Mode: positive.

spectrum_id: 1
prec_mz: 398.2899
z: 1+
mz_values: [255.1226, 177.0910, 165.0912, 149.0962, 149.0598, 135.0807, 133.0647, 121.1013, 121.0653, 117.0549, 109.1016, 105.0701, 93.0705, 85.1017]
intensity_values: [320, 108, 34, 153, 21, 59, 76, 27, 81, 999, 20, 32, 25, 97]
annotation: ["C13H19O5+", "C11H13O2+", null, "C10H13O+", null, "C9H11O+", "C9H9O+", null, "C8H9O+", "C5H9O3+", null, null, null, "C6H13+"]
Call: The ion is C22H40NO5+. Class: Phenol ethers. RT 11.0 min.

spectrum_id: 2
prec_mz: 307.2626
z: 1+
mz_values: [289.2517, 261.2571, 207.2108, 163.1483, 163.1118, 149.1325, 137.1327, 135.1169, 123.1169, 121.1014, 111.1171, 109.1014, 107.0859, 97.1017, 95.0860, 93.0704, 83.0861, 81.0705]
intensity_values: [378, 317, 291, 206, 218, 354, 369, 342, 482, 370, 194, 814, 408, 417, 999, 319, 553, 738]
annotation: [null, null, "C15H27+", "C12H19+", "C11H15O+", "C11H17+", "C10H17+", "C10H15+", "C9H15+", "C9H13+", "C8H15+", "C8H13+", "C8H11+", "C7H13+", "C7H11+", "C7H9+", "C6H11+", "C6H9+"]
Call: Ion C20H35O2+, likely [M+H]+ of C20H34O2; structure open. RT 10.9 min.

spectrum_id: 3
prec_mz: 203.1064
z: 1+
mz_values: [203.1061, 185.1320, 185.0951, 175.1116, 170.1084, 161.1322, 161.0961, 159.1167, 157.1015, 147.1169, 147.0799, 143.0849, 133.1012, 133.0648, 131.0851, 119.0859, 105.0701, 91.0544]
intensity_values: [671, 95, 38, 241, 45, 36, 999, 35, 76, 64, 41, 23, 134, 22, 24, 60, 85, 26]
annotation: ["C13H15O2+ precursor", null, null, "C12H15O+ (CO lost)", null, null, "C11H13O+ (C2H2O lost)", null, "C12H13+ (CH2O2 lost)", "C11H15+ (C2O2 lost)", null, null, "C10H13+ (C3H2O2 lost)", null, null, "C9H11+ (C4H4O2 lost)", "C8H9+ (C5H6O2 lost)", null]
Call: The ion is C13H15O2+. RT 10.3 min.

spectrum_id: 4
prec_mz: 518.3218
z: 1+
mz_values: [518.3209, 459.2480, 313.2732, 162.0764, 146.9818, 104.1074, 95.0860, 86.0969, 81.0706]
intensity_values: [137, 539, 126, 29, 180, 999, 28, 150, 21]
annotation: ["C24H50NNaO7P+ precursor", "C21H41NaO7P+ (C3H9N lost)", null, null, "C2H5NaO4P+", "C5H14NO+", "C7H11+", "C5H12N+", "C6H9+"]
Call: LPC 16:0, C24H50NO7P, [M+Na]+ (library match). Class: lysophosphatidylcholine. RT 10.2 min.

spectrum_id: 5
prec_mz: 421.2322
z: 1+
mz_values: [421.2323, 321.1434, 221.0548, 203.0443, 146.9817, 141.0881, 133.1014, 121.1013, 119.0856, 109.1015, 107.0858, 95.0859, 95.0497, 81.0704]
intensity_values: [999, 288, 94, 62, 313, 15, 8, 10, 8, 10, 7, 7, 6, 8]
annotation: ["C18H39NaO7P+ precursor", "C12H27NaO6P+", "C6H15NaO5P+", "C6H13NaO4P+", "C2H5NaO4P+", "C6H14NaO2+", null, null, null, null, null, null, null, null]
Call: Ion C18H39NaO7P+, likely [M+Na]+ of C18H39O7P; structure open. Class: Organic phosphoric acids and derivatives. RT 10.4 min.
Structure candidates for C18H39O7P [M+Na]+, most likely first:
Tri(butoxyethyl)phosphate, CCCCOCCOP(=O)(OCCOCCCC)OCCOCCCC (17%)
something else (83%)

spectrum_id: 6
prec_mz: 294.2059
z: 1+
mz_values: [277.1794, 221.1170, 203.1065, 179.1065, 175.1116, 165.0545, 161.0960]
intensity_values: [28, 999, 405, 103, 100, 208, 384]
annotation: [null, "C13H17O3+ (C4H11N lost)", null, "C11H15O2+", "C12H15O+", "C9H9O3+", "C11H13O+"]
Call: The ion is C17H28NO3+. Class: Benzene and substituted derivatives. RT 10.3 min.

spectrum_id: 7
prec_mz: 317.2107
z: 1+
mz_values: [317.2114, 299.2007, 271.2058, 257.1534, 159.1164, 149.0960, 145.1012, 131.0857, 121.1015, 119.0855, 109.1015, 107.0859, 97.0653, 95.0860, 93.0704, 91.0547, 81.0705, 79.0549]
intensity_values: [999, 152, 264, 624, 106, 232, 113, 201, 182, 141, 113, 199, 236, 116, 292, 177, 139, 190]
annotation: ["C20H29O3+ precursor", "C20H27O2+ (H2O lost)", "C19H27O+ (CH2O2 lost)", "C17H21O2+ (C3H8O lost)", "C12H15+", "C10H13O+", "C11H13+", "C10H11+", "C9H13+", "C9H11+", "C8H13+", "C8H11+", "C6H9O+", "C7H11+", "C7H9+", "C7H7+", "C6H9+", "C6H7+"]
Call: The ion is C20H29O3+. RT 10.2 min.

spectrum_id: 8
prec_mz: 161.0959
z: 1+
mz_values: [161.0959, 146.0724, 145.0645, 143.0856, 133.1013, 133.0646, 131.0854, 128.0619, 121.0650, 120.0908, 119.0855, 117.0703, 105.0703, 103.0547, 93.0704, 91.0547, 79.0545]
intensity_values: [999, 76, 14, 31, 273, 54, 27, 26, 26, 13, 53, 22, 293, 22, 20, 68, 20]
annotation: ["C11H13O+ precursor", "C10H10O+•", "C10H9O+ (CH4 lost)", "C11H11+ (H2O lost)", "C10H13+ (CO lost)", "C9H9O+ (C2H4 lost)", "C10H11+ (CH2O lost)", null, "C8H9O+ (C3H4 lost)", null, "C9H11+ (C2H2O lost)", "C9H9+ (C2H4O lost)", "C8H9+ (C3H4O lost)", "C8H7+ (C3H6O lost)", "C7H9+ (C4H4O lost)", "C7H7+ (C4H6O lost)", "C6H7+ (C5H6O lost)"]
Call: The ion is C11H13O+. RT 10.3 min.

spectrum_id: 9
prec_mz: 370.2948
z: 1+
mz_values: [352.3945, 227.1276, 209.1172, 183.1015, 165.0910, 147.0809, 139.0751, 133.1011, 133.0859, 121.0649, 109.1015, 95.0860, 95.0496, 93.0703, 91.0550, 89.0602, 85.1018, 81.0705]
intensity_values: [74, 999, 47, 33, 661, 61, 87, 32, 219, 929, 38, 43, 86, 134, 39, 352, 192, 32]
annotation: [null, "C12H19O4+", null, null, "C10H13O2+", "C10H11O+", "C8H11O2+", null, null, "C8H9O+", null, "C7H11+", "C6H7O+", "C7H9+", null, null, "C6H13+", null]
Call: Ion C21H40NO4+, likely [M+NH4]+ of C21H36O4; structure open. Class: Phenol ethers. RT 10.7 min.
Structure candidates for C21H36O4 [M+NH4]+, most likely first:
CCCCCCC(C)(C)c1ccc(OCCOCCOCCO)cc1 (29%)
something else (71%)

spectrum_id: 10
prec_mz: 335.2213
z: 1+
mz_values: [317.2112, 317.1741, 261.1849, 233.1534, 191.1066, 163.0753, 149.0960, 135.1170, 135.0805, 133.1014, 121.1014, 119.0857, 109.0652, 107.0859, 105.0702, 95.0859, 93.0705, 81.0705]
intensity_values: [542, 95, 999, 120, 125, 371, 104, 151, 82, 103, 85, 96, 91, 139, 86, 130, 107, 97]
annotation: ["C20H29O3+ (H2O lost)", null, "C17H25O2+ (C3H6O2 lost)", "C15H21O2+", "C12H15O2+", "C10H11O2+", "C10H13O+", "C10H15+", "C9H11O+", "C10H13+", "C9H13+", "C9H11+", "C7H9O+", "C8H11+", "C8H9+", "C7H11+", "C7H9+", "C6H9+"]
Call: The ion is C20H31O4+. RT 10.6 min.

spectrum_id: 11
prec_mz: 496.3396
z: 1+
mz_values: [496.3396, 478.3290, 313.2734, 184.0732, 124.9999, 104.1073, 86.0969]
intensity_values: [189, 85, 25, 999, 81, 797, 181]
annotation: ["C24H51NO7P+ precursor", "C24H49NO6P+ (H2O lost)", null, "C5H15NO4P+", "C2H6O4P+", "C5H14NO+", "C5H12N+"]
Call: Lipid: LPC 16:0 (C24H50NO7P, [M+H]+). The spectrum gives chain length, not branching or attachment site. RT 10.2 min.

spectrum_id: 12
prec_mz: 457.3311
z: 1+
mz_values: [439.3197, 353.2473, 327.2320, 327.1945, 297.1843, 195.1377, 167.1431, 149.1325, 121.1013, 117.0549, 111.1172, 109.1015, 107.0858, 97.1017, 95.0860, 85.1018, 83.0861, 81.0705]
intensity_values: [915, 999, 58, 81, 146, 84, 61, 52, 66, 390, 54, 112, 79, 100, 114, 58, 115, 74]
annotation: [null, "C24H33O2+", "C22H31O2+", null, null, "C12H19O2+", "C11H19O+", "C11H17+", "C9H13+", "C5H9O3+", "C8H15+", "C8H13+", "C8H11+", "C7H13+", "C7H11+", "C6H13+", "C6H11+", "C6H9+"]
Call: The ion is C29H45O4+. RT 11.1 min.

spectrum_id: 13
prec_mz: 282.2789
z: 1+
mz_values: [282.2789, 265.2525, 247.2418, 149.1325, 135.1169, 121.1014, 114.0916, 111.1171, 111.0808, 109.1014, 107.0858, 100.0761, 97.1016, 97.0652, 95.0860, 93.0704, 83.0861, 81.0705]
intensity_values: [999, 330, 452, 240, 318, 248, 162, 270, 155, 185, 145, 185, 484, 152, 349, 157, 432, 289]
annotation: ["C18H36NO+ precursor", "C18H33O+ (NH3 lost)", "C18H31+ (H2O + NH3 lost)", "C11H17+", "C10H15+", "C9H13+", "C6H12NO+", "C8H15+", "C7H11O+", "C8H13+", "C8H11+", "C5H10NO+", "C7H13+", "C6H9O+", "C7H11+", "C7H9+", "C6H11+", "C6H9+"]
Call: The ion is C18H36NO+. Class: Fatty Acyls. May be an in-source fragment. RT 11.2 min.

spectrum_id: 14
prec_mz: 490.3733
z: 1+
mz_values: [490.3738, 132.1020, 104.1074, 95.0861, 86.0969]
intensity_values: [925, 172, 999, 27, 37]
annotation: ["C26H52NO7+ precursor", "C6H14NO2+", "C5H14NO+", null, null]
Call: The ion is C26H52NO7+. RT 10.8 min.

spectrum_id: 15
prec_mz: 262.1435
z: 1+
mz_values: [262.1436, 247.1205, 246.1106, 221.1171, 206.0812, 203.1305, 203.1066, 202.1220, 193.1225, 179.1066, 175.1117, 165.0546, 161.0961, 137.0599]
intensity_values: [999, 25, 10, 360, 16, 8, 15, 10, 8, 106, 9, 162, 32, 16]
annotation: ["C15H20NO3+ precursor", null, null, "C13H17O3+ (C2H3N lost)", "C11H12NO3+ (C4H8 lost)", null, "C13H15O2+ (C2H5NO lost)", null, null, "C11H15O2+ (C4H5NO lost)", null, "C9H9O3+ (C6H11N lost)", "C11H13O+", "C8H9O2+"]
Call: The ion is C15H20NO3+. RT 10.4 min.

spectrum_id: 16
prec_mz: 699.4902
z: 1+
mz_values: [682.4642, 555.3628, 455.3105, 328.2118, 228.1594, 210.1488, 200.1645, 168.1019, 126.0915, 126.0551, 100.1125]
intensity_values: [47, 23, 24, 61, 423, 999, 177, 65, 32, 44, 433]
annotation: ["C36H64N3O9+ (NH3 lost)", null, null, null, "C12H22NO3+", "C12H20NO2+", "C11H22NO2+", null, "C7H12NO+", null, "C6H14N+"]
Call: Putatively Enniatin A (C36H63N3O9, [M+NH4]+): CCC(C)C1C(=O)OC(C(C)C)C(=O)N(C)C(C(C)CC)C(=O)OC(C(C)C)C(=O)N(C)C(C(C)CC)C(=O)OC(C(C)C)C(=O)N1C Regioisomers cannot be ruled out by MS2. Compound class: Organic acids and derivatives > Peptidomimetics. RT 10.9 min.

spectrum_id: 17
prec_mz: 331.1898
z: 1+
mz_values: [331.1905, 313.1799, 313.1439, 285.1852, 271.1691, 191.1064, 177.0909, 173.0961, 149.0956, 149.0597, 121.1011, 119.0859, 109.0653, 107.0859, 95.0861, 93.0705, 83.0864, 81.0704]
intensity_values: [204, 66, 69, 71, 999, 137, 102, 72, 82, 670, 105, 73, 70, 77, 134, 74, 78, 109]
annotation: ["C20H27O4+ precursor", "C20H25O3+ (H2O lost)", null, "C19H25O2+ (CH2O2 lost)", "C18H23O2+ (C2H4O2 lost)", "C12H15O2+", "C11H13O2+", "C12H13O+", "C10H13O+", "C9H9O2+", "C9H13+", "C9H11+", "C7H9O+", "C8H11+", "C7H11+", "C7H9+", "C6H11+", "C6H9+"]
Call: The ion is C20H27O4+. RT 10.5 min.

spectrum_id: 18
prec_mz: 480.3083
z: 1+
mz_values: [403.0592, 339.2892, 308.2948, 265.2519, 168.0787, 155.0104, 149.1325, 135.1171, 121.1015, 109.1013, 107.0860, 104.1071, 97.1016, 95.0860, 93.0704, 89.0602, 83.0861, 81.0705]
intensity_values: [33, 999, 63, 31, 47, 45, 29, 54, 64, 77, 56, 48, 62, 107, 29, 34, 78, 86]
annotation: [null, "C21H39O3+", "C20H38NO+", null, "C5H15NO3P+", "C3H8O5P+", null, "C10H15+", "C9H13+", "C8H13+", "C8H11+", null, "C7H13+", "C7H11+", null, null, "C6H11+", "C6H9+"]
Call: [M+H]+ of LPE 18:1, C23H46NO7P (rule-based lipid annotation). Double-bond position and branching are not determined. RT 10.2 min.

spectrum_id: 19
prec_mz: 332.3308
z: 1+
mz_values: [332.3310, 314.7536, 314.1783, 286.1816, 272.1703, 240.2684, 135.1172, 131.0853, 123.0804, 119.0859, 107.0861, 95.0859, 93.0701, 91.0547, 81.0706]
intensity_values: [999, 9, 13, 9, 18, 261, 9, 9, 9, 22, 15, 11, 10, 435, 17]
annotation: ["C23H42N+ precursor", null, null, null, null, "C16H34N+ (C7H8 lost)", null, null, null, "C9H11+", null, null, null, "C7H7+", null]
Call: Benzyl-dimethyl-tetradecylammonium, CCCCCCCCCCCCCC[N+](C)(C)Cc1ccccc1 or a close isomer (C23H42N, [M]+). Class: Benzene and substituted derivatives. RT 10.6 min.
Structure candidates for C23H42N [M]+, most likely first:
Benzyl-dimethyl-tetradecylammonium, CCCCCCCCCCCCCC[N+](C)(C)Cc1ccccc1 (95%)
something else (5%)

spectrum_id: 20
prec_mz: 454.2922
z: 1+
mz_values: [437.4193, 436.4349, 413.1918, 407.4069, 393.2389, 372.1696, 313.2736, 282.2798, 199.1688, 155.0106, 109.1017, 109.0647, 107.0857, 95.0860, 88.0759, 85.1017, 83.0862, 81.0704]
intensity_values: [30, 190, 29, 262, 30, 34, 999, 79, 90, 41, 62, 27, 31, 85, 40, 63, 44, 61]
annotation: [null, null, null, null, null, null, "C19H37O3+", "C18H36NO+", null, "C3H8O5P+", "C8H13+", null, null, "C7H11+", "C4H10NO+", "C6H13+", "C6H11+", "C6H9+"]
Call: Fragments are those of a lysophosphatidylethanolamine. Mass fits LPE 16:0, C21H44NO7P, as [M+H]+. Branching and the place of the chain on the backbone are not determined. RT 10.2 min.

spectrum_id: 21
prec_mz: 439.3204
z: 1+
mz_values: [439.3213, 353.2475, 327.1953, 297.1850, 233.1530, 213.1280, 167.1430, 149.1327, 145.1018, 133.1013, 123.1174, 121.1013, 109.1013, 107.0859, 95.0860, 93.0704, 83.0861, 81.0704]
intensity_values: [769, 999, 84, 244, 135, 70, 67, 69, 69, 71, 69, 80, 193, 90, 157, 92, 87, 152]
annotation: ["C29H43O3+ precursor", "C24H33O2+ (C5H10O lost)", "C21H27O3+", "C20H25O2+", null, "C15H17O+", "C11H19O+", "C11H17+", "C11H13+", "C10H13+", "C9H15+", "C9H13+", "C8H13+", "C8H11+", "C7H11+", "C7H9+", "C6H11+", "C6H9+"]
Call: Ion formula probably C29H43O3+. RT 11.2 min.

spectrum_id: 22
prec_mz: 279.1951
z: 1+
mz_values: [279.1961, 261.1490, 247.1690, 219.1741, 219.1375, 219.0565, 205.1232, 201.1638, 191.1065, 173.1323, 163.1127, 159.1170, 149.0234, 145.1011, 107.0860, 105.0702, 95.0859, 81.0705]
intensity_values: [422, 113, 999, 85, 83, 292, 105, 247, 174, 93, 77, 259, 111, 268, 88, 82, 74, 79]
annotation: ["C17H27O3+ precursor", null, "C16H23O2+ (CH4O lost)", "C15H23O+ (C2H4O2 lost)", null, null, "C13H17O2+ (C4H10O lost)", "C15H21+ (C2H6O3 lost)", "C12H15O2+ (C5H12O lost)", "C13H17+", "C11H15O+", "C12H15+", null, "C11H13+", "C8H11+", "C8H9+", "C7H11+", "C6H9+"]
Call: The ion is C17H27O3+. RT 10.3 min.

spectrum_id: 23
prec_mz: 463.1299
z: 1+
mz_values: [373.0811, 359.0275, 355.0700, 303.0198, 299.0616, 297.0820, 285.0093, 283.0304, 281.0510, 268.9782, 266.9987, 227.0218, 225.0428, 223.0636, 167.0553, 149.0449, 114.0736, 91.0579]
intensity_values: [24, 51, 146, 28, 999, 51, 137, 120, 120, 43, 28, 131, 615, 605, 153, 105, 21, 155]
annotation: ["C19H12F3N2O3+ (C4H10S lost)", null, "C19H10F3N2O2+", "C15H6F3N2S+", "C16H13NO3S+•", "C20H10FN2+", null, "C15H9NO3S+•", "C16H11NO2S+•", null, null, "C10H7F2NOS+•", null, null, null, null, null, "C4H11S+"]
Call: C23H25F3N2O5S, [M+H-2H2O]+, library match (level 2). SMILES CC1CN(c2ccc(OC(F)(F)F)cc2)CC(C)N1S(=O)(=O)c1cccc2c1CC(C(=O)O)C2. RT 10.8 min.

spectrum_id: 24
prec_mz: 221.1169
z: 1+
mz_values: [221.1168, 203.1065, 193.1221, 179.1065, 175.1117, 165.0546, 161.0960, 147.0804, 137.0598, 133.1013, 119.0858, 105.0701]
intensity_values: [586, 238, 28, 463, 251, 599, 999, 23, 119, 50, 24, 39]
annotation: ["C13H17O3+ precursor", "C13H15O2+ (H2O lost)", null, "C11H15O2+ (C2H2O lost)", "C12H15O+ (CH2O2 lost)", "C9H9O3+ (C4H8 lost)", "C11H13O+ (C2H4O2 lost)", null, "C8H9O2+ (C5H8O lost)", "C10H13+ (C3H4O3 lost)", null, null]
Call: The ion is C13H17O3+. RT 10.3 min.

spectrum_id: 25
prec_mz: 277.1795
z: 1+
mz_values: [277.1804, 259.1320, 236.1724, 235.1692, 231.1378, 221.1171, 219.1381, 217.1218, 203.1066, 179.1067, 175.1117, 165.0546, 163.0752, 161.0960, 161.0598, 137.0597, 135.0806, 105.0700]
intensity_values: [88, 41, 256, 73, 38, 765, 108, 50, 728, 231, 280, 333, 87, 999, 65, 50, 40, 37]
annotation: ["C17H25O3+ precursor", null, null, "C15H23O2+ (C2H2O lost)", null, "C13H17O3+ (C4H8 lost)", "C14H19O2+ (C3H6O lost)", null, "C13H15O2+ (C4H10O lost)", "C11H15O2+ (C6H10O lost)", "C12H15O+", "C9H9O3+", "C10H11O2+", "C11H13O+", "C10H9O2+", "C8H9O2+", "C9H11O+", null]
Call: The ion is C17H25O3+. RT 10.3 min.

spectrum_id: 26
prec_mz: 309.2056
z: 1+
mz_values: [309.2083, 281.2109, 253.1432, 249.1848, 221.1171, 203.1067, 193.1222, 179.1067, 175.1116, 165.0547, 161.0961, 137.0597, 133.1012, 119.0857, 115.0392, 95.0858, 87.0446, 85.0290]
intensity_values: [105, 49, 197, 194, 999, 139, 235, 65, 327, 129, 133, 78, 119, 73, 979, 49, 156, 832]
annotation: ["C18H29O4+ precursor", "C17H29O3+ (CO lost)", "C14H21O4+ (C4H8 lost)", "C16H25O2+ (C2H4O2 lost)", "C13H17O3+ (C5H12O lost)", null, "C12H17O2+", "C11H15O2+", "C12H15O+", "C9H9O3+", "C11H13O+", "C8H9O2+", "C10H13+", "C9H11+", "C5H7O3+", "C7H11+", "C4H7O2+", "C4H5O2+"]
Call: Ion C18H29O4+, likely [M+H]+ of C18H28O4; structure open. RT 10.2 min.

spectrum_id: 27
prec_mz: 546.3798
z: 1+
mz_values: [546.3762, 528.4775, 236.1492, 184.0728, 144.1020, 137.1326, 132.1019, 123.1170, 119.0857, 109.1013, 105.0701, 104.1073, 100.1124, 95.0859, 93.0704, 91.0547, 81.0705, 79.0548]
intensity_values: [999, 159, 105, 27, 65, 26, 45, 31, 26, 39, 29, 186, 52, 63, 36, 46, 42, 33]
annotation: ["C32H52NO6+ precursor", null, "C10H22NO5+", null, "C7H14NO2+", "C10H17+", "C6H14NO2+", "C9H15+", "C9H11+", "C8H13+", "C8H9+", null, "C6H14N+", "C7H11+", "C7H9+", "C7H7+", "C6H9+", "C6H7+"]
Call: Lipid: LDGTS 22:6 (C32H51NO6, [M+H]+). RT 10.2 min.

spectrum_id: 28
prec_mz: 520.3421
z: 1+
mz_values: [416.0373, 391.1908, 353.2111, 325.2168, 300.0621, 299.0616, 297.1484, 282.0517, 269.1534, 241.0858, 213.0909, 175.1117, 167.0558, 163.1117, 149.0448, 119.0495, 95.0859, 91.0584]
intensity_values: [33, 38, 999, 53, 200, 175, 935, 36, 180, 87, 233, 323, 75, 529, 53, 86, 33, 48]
annotation: [null, null, "C23H29O3+", "C22H29O2+", null, null, "C19H21O3+", null, "C18H21O2+", "C15H13O3+", "C14H13O2+", "C12H15O+", null, "C11H15O+", null, "C8H7O+", null, null]
Call: Ion C33H46NO4+, likely [M+NH4]+ of C33H42O4; structure open. RT 11.1 min.

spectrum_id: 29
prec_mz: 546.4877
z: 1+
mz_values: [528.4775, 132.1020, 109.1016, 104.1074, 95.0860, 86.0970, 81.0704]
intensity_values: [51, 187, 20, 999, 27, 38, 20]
annotation: ["C35H62NO2+ (H2O lost)", "C6H14NO2+", null, "C5H14NO+", null, null, null]
Call: Level 4: C35H63NO3 | [M+H]+. RT 10.8 min.

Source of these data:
Source given for the study: environmental samples
Acquired on: Q Exactive
Preparation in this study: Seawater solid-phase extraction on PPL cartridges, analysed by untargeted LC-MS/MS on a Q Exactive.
Material: coastal sea water DOM
Extract: PPL solid-phase extraction
Data set: Coastla Survey from Algoa Bay South Africa
MassIVE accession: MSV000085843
